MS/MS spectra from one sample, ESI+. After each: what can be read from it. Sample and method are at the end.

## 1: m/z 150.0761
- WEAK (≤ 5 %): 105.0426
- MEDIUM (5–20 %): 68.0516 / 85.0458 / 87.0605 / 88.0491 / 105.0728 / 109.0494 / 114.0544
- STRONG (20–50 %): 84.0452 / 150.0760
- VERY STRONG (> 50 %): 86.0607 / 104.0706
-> C5H12NO4+; most likely C5H11NO4 as [M+H]+. No structure assigned. Class: Carboxylic acids and derivatives. (p = 0.97). Eluted at 17 s.
Possible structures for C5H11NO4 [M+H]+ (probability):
- 3-hydroxy-2-(2-hydroxyethylamino)propanoic acid, O=C(O)C(CO)NCCO (0.26)
- 2-[[(2R)-1,1-dihydroxypropan-2-yl]amino]acetic acid, CC(NCC(=O)O)C(O)O (0.11)
- 2-amino-4,4-dihydroxy-3-methylbutanoic acid, CC(C(O)O)C(N)C(=O)O (0.10)
- NC(CC(O)CO)C(=O)O (0.06)
- something else (0.47)
Peaks:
- 150.0760 precursor
- 114.0544 C5H8NO2+ loss of 2 H2O
- 109.0494 C3H9O4+ loss of C2H3N
- 104.0706 C4H10NO2+ loss of CH2O2
- 86.0607 C4H8NO+ loss of CH2O2 + H2O
- 84.0452 C4H6NO+ loss of CH6O3

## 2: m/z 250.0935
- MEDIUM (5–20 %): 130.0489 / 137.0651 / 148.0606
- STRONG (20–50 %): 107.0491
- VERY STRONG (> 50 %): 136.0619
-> Composition C10H12N5O3+; not identified further. This ion alone may not settle the call. (p = 0.91). Eluted at 31 s.
Peaks:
- 136.0619 C5H6N5+
- 107.0491 C7H7O+

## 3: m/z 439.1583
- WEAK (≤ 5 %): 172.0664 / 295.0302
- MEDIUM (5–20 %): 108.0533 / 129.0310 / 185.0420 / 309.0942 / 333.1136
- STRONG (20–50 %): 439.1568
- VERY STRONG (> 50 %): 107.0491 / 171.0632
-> C19H28NaO10+; most likely C19H28O10 as [M+Na]+. No structure assigned. (p = 0.99). Eluted at 189 s.
Possible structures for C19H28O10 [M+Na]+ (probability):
- CCC(C)(O)C(O)C(=O)OCc1ccc(OC2OC(CO)C(O)C(O)C2O)cc1 (0.30)
- CCC(O)(C(=O)OCc1ccc(OC2OC(CO)C(O)C(O)C2O)cc1)C(C)O (in silico) (0.03)
- something else (0.67)
Peaks:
- 439.1568 precursor
- 309.0942 C13H18NaO7+
- 185.0420 C6H10NaO5+
- 171.0632 C6H12NaO4+
- 129.0310 C7H6NaO+
- 107.0491 C7H7O+

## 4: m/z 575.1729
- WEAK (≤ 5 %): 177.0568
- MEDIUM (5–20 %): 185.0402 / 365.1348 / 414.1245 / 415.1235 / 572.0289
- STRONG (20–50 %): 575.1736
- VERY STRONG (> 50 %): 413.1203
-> C26H32NaO13+; most likely C26H32O13 as [M+Na]+. No structure assigned. (p = 0.99). Eluted at 204 s.
Peaks:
- 575.1736 precursor
- 413.1203 C20H22NaO8+

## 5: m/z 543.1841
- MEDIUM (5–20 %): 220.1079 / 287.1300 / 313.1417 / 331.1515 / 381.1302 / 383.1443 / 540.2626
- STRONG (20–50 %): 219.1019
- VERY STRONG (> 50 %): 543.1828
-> C26H32NaO11+; most likely C26H32O11 as [M+Na]+. No structure assigned. (p = 0.95). Eluted at 228 s.
Possible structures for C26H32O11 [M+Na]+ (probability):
- Matairesinoside, COc1cc(CC2COC(=O)C2Cc2ccc(OC3OC(CO)C(O)C(O)C3O)c(OC)c2)ccc1O (0.30)
- something else (0.70)
Peaks:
- 543.1828 precursor
- 381.1302 C20H22NaO6+
- 331.1515 C17H24NaO5+
- 313.1417 C17H22NaO4+
- 219.1019 C13H15O3+

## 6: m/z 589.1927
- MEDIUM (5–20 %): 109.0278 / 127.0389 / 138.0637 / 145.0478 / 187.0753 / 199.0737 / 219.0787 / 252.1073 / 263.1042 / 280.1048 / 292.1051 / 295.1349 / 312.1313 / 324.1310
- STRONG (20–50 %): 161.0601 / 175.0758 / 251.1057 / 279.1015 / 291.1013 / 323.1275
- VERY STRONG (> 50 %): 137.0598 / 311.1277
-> Composition C29H33O13+; not identified further. (p = 0.99). Eluted at 242 s.
Peaks:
- 323.1275 C20H19O4+
- 311.1277 C19H19O4+
- 291.1013 C19H15O3+
- 279.1015 C18H15O3+
- 187.0753 C12H11O2+
- 175.0758 C11H11O2+
- 161.0601 C10H9O2+
- 137.0598 C8H9O2+
- 127.0389 C6H7O3+
- 109.0278 C6H5O2+

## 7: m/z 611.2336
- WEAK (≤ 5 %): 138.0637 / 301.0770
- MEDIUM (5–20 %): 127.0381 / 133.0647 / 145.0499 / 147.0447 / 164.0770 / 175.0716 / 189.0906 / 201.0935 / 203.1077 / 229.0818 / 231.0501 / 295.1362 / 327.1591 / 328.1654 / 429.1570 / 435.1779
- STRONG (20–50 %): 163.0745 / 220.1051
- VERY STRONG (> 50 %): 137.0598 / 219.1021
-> C29H39O14+; most likely C29H38O14 as [M+H]+. No structure assigned. (p = 0.97). Eluted at 248 s.
Possible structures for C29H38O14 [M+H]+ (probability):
- COc1cc(CC(CO)C(COC2OC(COC(=O)CC(=O)O)C(O)C(O)C2O)Cc2ccc(O)c(OC)c2)ccc1O (in silico) (0.17)
- something else (0.83)
Peaks:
- 327.1591 C20H23O4+
- 301.0770 C9H17O11+
- 231.0501 C9H11O7+
- 219.1021 C13H15O3+
- 203.1077 C13H15O2+
- 189.0906 C12H13O2+
- 147.0447 C9H7O2+
- 145.0499 C6H9O4+
- 137.0598 C8H9O2+
- 133.0647 C9H9O+

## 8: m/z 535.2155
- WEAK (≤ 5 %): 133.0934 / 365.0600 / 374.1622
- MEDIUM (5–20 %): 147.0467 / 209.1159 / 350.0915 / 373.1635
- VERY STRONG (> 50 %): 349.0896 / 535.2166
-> Composition C25H36NaO11+; not identified further. (p = 0.97). Eluted at 269 s.
Peaks:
- 535.2166 precursor
- 373.1635 C19H26NaO6+
- 349.0896 C15H18NaO8+
- 209.1159 C10H18NaO3+

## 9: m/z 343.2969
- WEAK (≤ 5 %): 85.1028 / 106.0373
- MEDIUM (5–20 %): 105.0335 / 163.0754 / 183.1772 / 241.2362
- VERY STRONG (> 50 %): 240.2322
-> Composition C19H39N2O3+; not identified further. Class: Carboxylic acids and derivatives. (p = 1.00). Eluted at 342 s.
Peaks:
- 240.2322 C15H30NO+
- 163.0754 C10H11O2+
- 105.0335 C7H5O+

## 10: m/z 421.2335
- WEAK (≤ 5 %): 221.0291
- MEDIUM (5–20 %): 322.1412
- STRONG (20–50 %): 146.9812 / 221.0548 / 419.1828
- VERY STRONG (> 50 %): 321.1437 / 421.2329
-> C18H39NaO7P+; most likely C18H39O7P as [M+Na]+. No structure assigned. (p = 0.95). Eluted at 440 s.
Possible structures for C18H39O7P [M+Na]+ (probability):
- Tri(butoxyethyl)phosphate, CCCCOCCOP(=O)(OCCOCCCC)OCCOCCCC (0.16)
- something else (0.84)
Peaks:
- 421.2329 precursor
- 321.1437 C12H27NaO6P+
- 221.0548 C6H15NaO5P+
- 146.9812 C2H5NaO4P+

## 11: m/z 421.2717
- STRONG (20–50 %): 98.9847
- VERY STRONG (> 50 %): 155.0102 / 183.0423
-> Composition C21H42O6P+; not identified further. This ion alone may not settle the call. (p = 0.95). Eluted at 473 s.
Peaks:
- 183.0423 C5H12O5P+
- 155.0102 C3H8O5P+
- 98.9847 H4O4P+

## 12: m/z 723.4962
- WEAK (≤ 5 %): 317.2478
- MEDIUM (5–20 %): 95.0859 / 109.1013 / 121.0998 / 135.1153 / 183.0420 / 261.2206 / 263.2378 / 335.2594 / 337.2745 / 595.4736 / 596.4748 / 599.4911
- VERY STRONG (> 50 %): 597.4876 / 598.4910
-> C41H72O8P+; most likely C41H71O8P as [M+H]+. No structure assigned. (p = 0.99). Eluted at 584 s.
Possible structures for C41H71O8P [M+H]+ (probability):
- CCC=CCC=CCC=CCCCCCCCC(=O)OC(COC(=O)CCCCCCCC=CCC=CCCCCC)COP(=O)(O)OCC (0.30)
- something else (0.70)
Peaks:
- 595.4736 C39H63O4+
- 337.2745 C21H37O3+
- 335.2594 C21H35O3+
- 317.2478 C21H33O2+
- 263.2378 C18H31O+
- 183.0420 C5H12O5P+
- 109.1013 C8H13+
- 95.0859 C7H11+

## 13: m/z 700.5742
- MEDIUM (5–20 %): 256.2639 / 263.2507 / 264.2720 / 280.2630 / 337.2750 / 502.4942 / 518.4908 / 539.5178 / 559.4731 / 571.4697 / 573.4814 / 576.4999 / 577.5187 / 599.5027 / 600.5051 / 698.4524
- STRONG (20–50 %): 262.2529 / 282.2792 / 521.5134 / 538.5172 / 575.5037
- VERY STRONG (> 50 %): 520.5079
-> Composition C40H78NO8+; not identified further. Class: Sphingolipids. (p = 0.91). Eluted at 622 s.
Peaks:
- 599.5027 C39H67O4+
- 577.5187 C37H69O4+
- 575.5037 C37H67O4+
- 520.5079 C34H66NO2+
- 337.2750 C21H37O3+
- 282.2792 C18H36NO+
- 280.2630 C18H34NO+
- 262.2529 C18H32N+
- 256.2639 C16H34NO+

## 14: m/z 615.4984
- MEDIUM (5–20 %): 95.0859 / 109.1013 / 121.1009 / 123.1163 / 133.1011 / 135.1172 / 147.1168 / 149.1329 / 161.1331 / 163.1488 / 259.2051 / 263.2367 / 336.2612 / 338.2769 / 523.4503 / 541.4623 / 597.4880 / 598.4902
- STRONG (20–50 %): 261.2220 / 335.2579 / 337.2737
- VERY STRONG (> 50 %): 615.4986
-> Composition C39H67O5+; not identified further. (p = 1.00). Eluted at 631 s.
Peaks:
- 615.4986 precursor
- 597.4880 C39H65O4+ loss of H2O
- 541.4623 C36H61O3+ loss of C3H6O2
- 523.4503 C36H59O2+ loss of C3H8O3
- 337.2737 C21H37O3+
- 335.2579 C21H35O3+
- 263.2367 C18H31O+
- 261.2220 C18H29O+
- 259.2051 C18H27O+
- 163.1488 C12H19+
- 161.1331 C12H17+
- 149.1329 C11H17+
- 147.1168 C11H15+
- 135.1172 C10H15+
- 133.1011 C10H13+
- 123.1163 C9H15+
- 121.1009 C9H13+
- 109.1013 C8H13+
- 95.0859 C7H11+

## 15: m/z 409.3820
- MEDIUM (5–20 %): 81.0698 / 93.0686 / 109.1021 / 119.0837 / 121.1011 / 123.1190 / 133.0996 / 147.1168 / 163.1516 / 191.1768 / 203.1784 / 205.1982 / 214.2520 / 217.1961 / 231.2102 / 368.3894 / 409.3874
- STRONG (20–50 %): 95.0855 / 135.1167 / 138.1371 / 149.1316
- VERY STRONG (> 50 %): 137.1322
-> Composition C30H49+; not identified further. (p = 1.00). Eluted at 655 s.
Peaks:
- 409.3874 precursor
- 231.2102 C17H27+
- 217.1961 C16H25+
- 147.1168 C11H15+
- 137.1322 C10H17+
- 135.1167 C10H15+
- 121.1011 C9H13+
- 109.1021 C8H13+
- 95.0855 C7H11+
- 81.0698 C6H9+

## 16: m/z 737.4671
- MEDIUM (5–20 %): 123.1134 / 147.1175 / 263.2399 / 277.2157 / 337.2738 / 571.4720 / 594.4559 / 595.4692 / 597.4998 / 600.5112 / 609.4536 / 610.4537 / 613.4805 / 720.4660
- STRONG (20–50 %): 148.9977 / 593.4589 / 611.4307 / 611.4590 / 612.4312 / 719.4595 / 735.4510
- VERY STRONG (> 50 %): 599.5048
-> No confident match or formula. Eluted at 688 s.

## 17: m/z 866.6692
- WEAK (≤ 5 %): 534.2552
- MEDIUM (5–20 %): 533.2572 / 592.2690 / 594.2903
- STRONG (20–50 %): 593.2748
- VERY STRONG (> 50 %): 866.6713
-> No annotation. Eluted at 724 s.

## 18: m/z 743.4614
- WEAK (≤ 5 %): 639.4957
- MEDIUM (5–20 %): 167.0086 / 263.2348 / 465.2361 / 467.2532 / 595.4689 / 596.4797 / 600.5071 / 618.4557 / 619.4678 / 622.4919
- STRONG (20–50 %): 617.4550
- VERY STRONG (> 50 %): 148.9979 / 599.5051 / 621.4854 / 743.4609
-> C41H69NaO8P+; most likely C41H69O8P as [M+Na]+. No structure assigned. (p = 0.94). Eluted at 741 s.
Possible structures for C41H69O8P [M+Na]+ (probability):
- CCC=CCC=CCC=CCCCCCCCC(=O)OCC(COP(=O)(O)OCC)OC(=O)CCCCCCCC=CCC=CCC=CCC (0.52)
- CCC=CCC=CCC=CCCCCCCCCCC(=O)OC(COC(=O)CCCCCC=CCC=CCC=CCC)COP(=O)(O)OCC (0.11)
- something else (0.37)
Peaks:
- 743.4609 precursor
- 639.4957 C39H68NaO5+
- 622.4919 C39H67NaO4+•
- 621.4854 C39H66NaO4+
- 599.5051 C39H67O4+
- 595.4689 C37H64NaO4+
- 467.2532 C23H41NaO6P+
- 263.2348 C16H32NaO+
- 167.0086 C2H9NaO5P+
- 148.9979 C2H7NaO4P+

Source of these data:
Source given for the study: food metagenome
Acquired on: maXis
Study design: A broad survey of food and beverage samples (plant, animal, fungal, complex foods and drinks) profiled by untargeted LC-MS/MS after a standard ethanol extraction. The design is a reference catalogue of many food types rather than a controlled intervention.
Food category: food_source_plant
Method: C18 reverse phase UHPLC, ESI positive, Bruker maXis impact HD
Extract: ethanol-water (19:1)
Material: Squash_summer_yellow_raw
Setting: solid material, frozen
Dataset: GFOP - Food - Beverage - Data set 1
